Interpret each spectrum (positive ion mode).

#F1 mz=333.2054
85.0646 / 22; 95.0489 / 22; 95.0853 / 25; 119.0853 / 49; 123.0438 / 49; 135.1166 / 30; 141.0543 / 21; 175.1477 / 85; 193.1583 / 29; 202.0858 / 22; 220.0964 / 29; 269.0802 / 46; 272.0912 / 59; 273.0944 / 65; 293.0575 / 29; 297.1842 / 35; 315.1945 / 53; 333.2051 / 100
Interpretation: Composition C20H29O4+; not identified further. Estimated probability 0.99. RT 4.3 min.
Peak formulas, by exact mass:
- 333.2051 C20H29O4+ (precursor)
- 315.1945 C20H27O3+ loss of H2O
- 297.1842 C20H25O2+ loss of 2 H2O
- 193.1583 C13H21O+
- 175.1477 C13H19+
- 141.0543 C7H9O3+
- 135.1166 C10H15+
- 123.0438 C7H7O2+
- 119.0853 C9H11+
- 95.0853 C7H11+
- 95.0489 C6H7O+
- 85.0646 C5H9O+
Ranked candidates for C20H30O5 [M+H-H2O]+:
- 14-deoxy-11-hydroxyandrographolide, C=C1CCC2C(C)(CO)C(O)CCC2(C)C1C(O)CC1=CCOC1=O (21%)
- something else (79%)

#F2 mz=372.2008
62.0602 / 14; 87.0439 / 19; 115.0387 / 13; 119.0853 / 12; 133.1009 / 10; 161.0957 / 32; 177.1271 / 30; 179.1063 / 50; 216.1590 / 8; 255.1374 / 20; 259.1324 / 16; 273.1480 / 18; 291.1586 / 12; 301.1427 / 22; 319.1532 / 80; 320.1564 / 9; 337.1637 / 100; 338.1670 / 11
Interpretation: C18H30NO7+; most likely C18H26O7 as [M+NH4]+. No structure assigned. Estimated probability 0.97. RT 4.3 min.
Peak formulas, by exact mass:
- 337.1637 C18H25O6+ loss of H2O + NH3
- 319.1532 C18H23O5+ loss of 2 H2O + NH3
- 301.1427 C18H21O4+ loss of H9NO3
- 291.1586 C17H23O4+ loss of CH7NO3
- 273.1480 C17H21O3+ loss of CH9NO4
- 259.1324 C16H19O3+
- 255.1374 C17H19O2+
- 216.1590 C11H22NO3+
- 179.1063 C11H15O2+
- 177.1271 C12H17O+
- 161.0957 C11H13O+
- 119.0853 C9H11+
- 115.0387 C5H7O3+
- 87.0439 C4H7O2+

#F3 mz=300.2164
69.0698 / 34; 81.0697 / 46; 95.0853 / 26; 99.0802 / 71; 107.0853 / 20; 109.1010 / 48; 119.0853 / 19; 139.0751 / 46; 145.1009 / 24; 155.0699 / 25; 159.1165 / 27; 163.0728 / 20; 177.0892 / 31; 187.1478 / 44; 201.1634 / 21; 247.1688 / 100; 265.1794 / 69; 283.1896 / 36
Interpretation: Composition C16H30NO4+; not identified further. Estimated probability 1.00. RT 4.4 min.
Peak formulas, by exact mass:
- 283.1896 C16H27O4+ loss of NH3
- 265.1794 C16H25O3+ loss of H2O + NH3
- 247.1688 C16H23O2+ loss of 2 H2O + NH3
- 201.1634 C15H21+ loss of CH9NO4
- 187.1478 C14H19+
- 159.1165 C12H15+
- 155.0699 C8H11O3+
- 145.1009 C11H13+
- 139.0751 C8H11O2+
- 119.0853 C9H11+
- 109.1010 C8H13+
- 107.0853 C8H11+
- 99.0802 C6H11O+
- 95.0853 C7H11+
- 81.0697 C6H9+
- 69.0698 C5H9+

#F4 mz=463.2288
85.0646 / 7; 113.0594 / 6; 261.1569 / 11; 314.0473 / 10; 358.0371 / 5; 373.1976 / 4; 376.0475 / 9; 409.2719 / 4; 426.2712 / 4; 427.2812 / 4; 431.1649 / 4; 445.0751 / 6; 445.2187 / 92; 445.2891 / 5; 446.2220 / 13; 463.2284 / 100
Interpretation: C23H36NaO8+; most likely C23H36O8 as [M+Na]+. No structure assigned. Estimated probability 0.97. RT 4.4 min.
Peak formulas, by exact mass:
- 463.2284 C23H36NaO8+ (precursor)
- 445.2187 C23H34NaO7+ loss of H2O
- 373.1976 C20H30NaO5+ loss of C3H6O3
- 113.0594 C6H9O2+
- 85.0646 C5H9O+

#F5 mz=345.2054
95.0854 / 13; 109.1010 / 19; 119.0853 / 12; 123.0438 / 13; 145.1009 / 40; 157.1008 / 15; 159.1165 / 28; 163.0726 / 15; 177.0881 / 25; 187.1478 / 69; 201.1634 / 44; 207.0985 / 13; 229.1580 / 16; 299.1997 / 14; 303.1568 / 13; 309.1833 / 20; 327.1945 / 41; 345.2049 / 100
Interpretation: Composition C21H29O4+; not identified further. Estimated probability 1.00. RT 4.4 min.
Peak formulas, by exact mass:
- 345.2049 C21H29O4+ (precursor)
- 327.1945 C21H27O3+ loss of H2O
- 309.1833 C21H25O2+ loss of 2 H2O
- 299.1997 C20H27O2+ loss of CH2O2
- 229.1580 C16H21O+
- 201.1634 C15H21+
- 187.1478 C14H19+
- 159.1165 C12H15+
- 157.1008 C12H13+
- 145.1009 C11H13+
- 123.0438 C7H7O2+
- 119.0853 C9H11+
- 109.1010 C8H13+
- 95.0854 C7H11+

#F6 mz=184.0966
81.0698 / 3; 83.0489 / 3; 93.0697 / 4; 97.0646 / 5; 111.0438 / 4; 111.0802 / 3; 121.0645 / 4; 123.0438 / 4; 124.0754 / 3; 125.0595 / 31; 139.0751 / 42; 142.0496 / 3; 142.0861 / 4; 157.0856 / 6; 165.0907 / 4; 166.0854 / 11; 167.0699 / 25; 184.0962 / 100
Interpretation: C9H14NO3+; most likely C9H13NO3 as [M+H]+. No structure assigned. Estimated probability 0.91. RT 4.4 min.
Peak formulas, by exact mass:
- 184.0962 C9H14NO3+ (precursor)
- 167.0699 C9H11O3+ loss of NH3
- 166.0854 C9H12NO2+ loss of H2O
- 157.0856 C8H13O3+ loss of HCN
- 142.0861 C7H12NO2+ loss of C2H2O
- 142.0496 C6H8NO3+ loss of C3H6
- 139.0751 C8H11O2+ loss of CH3NO
- 125.0595 C7H9O2+ loss of C2H5NO
- 124.0754 C7H10NO+ loss of C2H4O2
- 123.0438 C7H7O2+ loss of C2H7NO
- 121.0645 C8H9O+ loss of CH5NO2
- 111.0802 C7H11O+ loss of C2H3NO2
- 111.0438 C6H7O2+ loss of C3H7NO
- 97.0646 C6H9O+ loss of C3H5NO2
- 93.0697 C7H9+ loss of C2H5NO3
- 83.0489 C5H7O+
- 81.0698 C6H9+
Ranked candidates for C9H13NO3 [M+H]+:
- 3-Aipta, CC(=O)C1=C(O)C(C(C)C)NC1=O (15%)
- something else (85%)

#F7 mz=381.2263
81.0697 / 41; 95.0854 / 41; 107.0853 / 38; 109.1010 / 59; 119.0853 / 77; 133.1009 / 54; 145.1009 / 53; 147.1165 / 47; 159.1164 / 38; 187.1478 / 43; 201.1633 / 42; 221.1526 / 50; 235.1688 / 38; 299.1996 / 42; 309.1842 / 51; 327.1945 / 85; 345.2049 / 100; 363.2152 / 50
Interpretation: Composition C21H33O6+; not identified further. Likely class: Prenol lipids. Estimated probability 0.99. RT 4.4 min.
Peak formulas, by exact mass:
- 363.2152 C21H31O5+ loss of H2O
- 345.2049 C21H29O4+ loss of 2 H2O
- 327.1945 C21H27O3+ loss of 3 H2O
- 309.1842 C21H25O2+ loss of H8O4
- 299.1996 C20H27O2+ loss of CH6O4
- 235.1688 C15H23O2+
- 221.1526 C14H21O2+
- 201.1633 C15H21+
- 187.1478 C14H19+
- 159.1164 C12H15+
- 145.1009 C11H13+
- 119.0853 C9H11+
- 109.1010 C8H13+
- 107.0853 C8H11+
- 95.0854 C7H11+
- 81.0697 C6H9+

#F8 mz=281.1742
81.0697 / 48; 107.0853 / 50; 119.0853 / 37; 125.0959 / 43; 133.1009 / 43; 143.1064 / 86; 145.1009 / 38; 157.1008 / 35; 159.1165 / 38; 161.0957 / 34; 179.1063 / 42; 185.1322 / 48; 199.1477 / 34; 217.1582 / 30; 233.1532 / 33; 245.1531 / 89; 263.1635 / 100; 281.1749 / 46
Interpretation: Composition C16H25O4+; not identified further. Estimated probability 1.00. RT 4.4 min.
Peak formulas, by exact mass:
- 281.1749 C16H25O4+ (precursor)
- 263.1635 C16H23O3+ loss of H2O
- 245.1531 C16H21O2+ loss of 2 H2O
- 233.1532 C15H21O2+ loss of CH4O2
- 217.1582 C15H21O+ loss of CH2O2 + H2O
- 199.1477 C15H19+ loss of CH6O4
- 185.1322 C14H17+ loss of C2H8O4
- 179.1063 C11H15O2+
- 161.0957 C11H13O+
- 159.1165 C12H15+
- 145.1009 C11H13+
- 143.1064 C8H15O2+
- 125.0959 C8H13O+
- 119.0853 C9H11+
- 107.0853 C8H11+
- 81.0697 C6H9+

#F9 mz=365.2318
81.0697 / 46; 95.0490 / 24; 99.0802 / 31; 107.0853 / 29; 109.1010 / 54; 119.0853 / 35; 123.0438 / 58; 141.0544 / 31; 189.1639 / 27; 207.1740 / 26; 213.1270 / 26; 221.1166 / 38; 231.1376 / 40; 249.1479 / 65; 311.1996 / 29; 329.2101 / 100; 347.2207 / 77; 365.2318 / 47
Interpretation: Composition C21H33O5+; not identified further. Likely class: Prenol lipids. Estimated probability 1.00. RT 4.4 min.
Peak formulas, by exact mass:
- 365.2318 C21H33O5+ (precursor)
- 347.2207 C21H31O4+ loss of H2O
- 329.2101 C21H29O3+ loss of 2 H2O
- 311.1996 C21H27O2+ loss of 3 H2O
- 249.1479 C15H21O3+
- 231.1376 C15H19O2+
- 221.1166 C13H17O3+
- 207.1740 C14H23O+
- 189.1639 C14H21+
- 141.0544 C7H9O3+
- 123.0438 C7H7O2+
- 119.0853 C9H11+
- 109.1010 C8H13+
- 107.0853 C8H11+
- 99.0802 C6H11O+
- 95.0490 C6H7O+
- 81.0697 C6H9+

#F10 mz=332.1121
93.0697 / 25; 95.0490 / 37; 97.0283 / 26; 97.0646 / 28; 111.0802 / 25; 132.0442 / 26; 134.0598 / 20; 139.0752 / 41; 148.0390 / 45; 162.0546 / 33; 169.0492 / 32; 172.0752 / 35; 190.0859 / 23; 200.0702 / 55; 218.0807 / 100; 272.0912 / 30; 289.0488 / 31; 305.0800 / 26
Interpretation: Composition C17H18NO6+; not identified further. Estimated probability 0.93. RT 4.4 min.
Peak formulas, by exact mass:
- 272.0912 C15H14NO4+ loss of C2H4O2
- 218.0807 C12H12NO3+
- 200.0702 C12H10NO2+
- 190.0859 C11H12NO2+
- 172.0752 C11H10NO+
- 169.0492 C8H9O4+
- 162.0546 C9H8NO2+
- 148.0390 C8H6NO2+
- 139.0752 C8H11O2+
- 134.0598 C8H8NO+
- 132.0442 C8H6NO+
- 111.0802 C7H11O+
- 97.0646 C6H9O+
- 97.0283 C5H5O2+
- 95.0490 C6H7O+
- 93.0697 C7H9+

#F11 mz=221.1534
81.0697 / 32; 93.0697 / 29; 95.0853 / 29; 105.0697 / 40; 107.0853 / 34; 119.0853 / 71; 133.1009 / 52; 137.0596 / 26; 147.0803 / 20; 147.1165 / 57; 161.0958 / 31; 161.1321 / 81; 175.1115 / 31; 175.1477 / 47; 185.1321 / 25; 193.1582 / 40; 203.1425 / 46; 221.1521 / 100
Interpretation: Composition C14H21O2+; not identified further. May be an in-source fragment. Estimated probability 1.00. RT 4.4 min.
Peak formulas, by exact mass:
- 221.1521 C14H21O2+ (precursor)
- 203.1425 C14H19O+ loss of H2O
- 193.1582 C13H21O+ loss of CO
- 185.1321 C14H17+ loss of 2 H2O
- 175.1477 C13H19+ loss of CH2O2
- 175.1115 C12H15O+ loss of C2H6O
- 161.1321 C12H17+ loss of C2H4O2
- 161.0958 C11H13O+ loss of C3H8O
- 147.0803 C10H11O+ loss of C4H10O
- 137.0596 C8H9O2+ loss of C6H12
- 119.0853 C9H11+
- 107.0853 C8H11+
- 105.0697 C8H9+
- 95.0853 C7H11+
- 93.0697 C7H9+
- 81.0697 C6H9+

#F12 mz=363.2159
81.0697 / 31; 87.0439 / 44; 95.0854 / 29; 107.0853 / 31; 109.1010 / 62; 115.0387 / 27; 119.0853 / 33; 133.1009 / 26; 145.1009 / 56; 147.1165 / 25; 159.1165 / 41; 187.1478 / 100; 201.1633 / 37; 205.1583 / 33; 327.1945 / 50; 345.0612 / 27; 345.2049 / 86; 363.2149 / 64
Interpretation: Composition C21H31O5+; not identified further. Estimated probability 1.00. RT 4.4 min.
Peak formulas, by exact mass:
- 363.2149 C21H31O5+ (precursor)
- 345.2049 C21H29O4+ loss of H2O
- 327.1945 C21H27O3+ loss of 2 H2O
- 205.1583 C14H21O+
- 201.1633 C15H21+
- 187.1478 C14H19+
- 159.1165 C12H15+
- 145.1009 C11H13+
- 119.0853 C9H11+
- 115.0387 C5H7O3+
- 109.1010 C8H13+
- 107.0853 C8H11+
- 95.0854 C7H11+
- 87.0439 C4H7O2+
- 81.0697 C6H9+

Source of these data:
Species: Alternaria
Mass spectrometer: Q Exactive
Method: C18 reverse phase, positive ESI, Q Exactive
Time: 3 weeks
Extract: ethyl acetate
Material: fungal culture extract
Data set: Chemical and Genetic Fungal Diversity
